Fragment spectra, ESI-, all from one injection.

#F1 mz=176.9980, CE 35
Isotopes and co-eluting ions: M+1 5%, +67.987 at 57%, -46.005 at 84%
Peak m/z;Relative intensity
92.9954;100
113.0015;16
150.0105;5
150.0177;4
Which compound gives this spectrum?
The ion is C4H2F5O2-. (p = 0.99). RT 11.8 min.
Peak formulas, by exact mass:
92.9954 C3F3- (CH2F2O2 lost)
113.0015 C3HF4- (CHFO2 lost)

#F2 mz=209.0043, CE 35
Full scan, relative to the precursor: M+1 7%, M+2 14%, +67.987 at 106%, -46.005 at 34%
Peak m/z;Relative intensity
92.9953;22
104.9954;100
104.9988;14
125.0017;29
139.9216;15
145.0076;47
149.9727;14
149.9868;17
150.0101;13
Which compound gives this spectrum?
The ion is C5H3F6O2-. (p = 0.99). RT 11.6 min.
Peak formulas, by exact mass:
92.9953 C3F3-
104.9954 C4F3-
125.0017 C4HF4- (CH2F2O2 lost)
145.0076 C4H2F5- (CHFO2 lost)

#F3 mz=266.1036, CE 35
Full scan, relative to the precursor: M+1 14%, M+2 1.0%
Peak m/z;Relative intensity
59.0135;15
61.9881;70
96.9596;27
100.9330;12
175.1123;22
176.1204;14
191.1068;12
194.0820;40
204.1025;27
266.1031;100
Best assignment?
Ion formula probably C13H16NO5-. (p = 0.81). RT 9.9 min.
Peak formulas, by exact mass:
59.0135 C2H3O2-
175.1123 C12H15O- (CHNO4 lost)
176.1204 C12H16O-•
191.1068 C12H15O2- (CHNO3 lost)
194.0820 C10H12NO3- (C3H4O2 lost)
204.1025 C12H14NO2- (CH2O3 lost)
266.1031 precursor

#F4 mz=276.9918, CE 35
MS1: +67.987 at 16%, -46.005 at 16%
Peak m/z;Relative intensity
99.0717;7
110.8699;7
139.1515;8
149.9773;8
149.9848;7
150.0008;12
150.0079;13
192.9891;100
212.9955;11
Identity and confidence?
The ion is C6H4F6NaO4-. Another ion of the same compound would help confirm this. (p = 0.91). RT 11.7 min.
Peak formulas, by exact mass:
192.9891 C5H2F4NaO2- (CH2F2O2 lost)
212.9955 C5H3F5NaO2- (CHFO2 lost)

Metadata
Species: Vibrio cholerae
Mass spectrometer: Thermo Fusion Orbitrap
Run details: strain: N16961 background; method: rp neg; material: bacterial cells; sample source: Bacterial origin; factor: mutanat
Title: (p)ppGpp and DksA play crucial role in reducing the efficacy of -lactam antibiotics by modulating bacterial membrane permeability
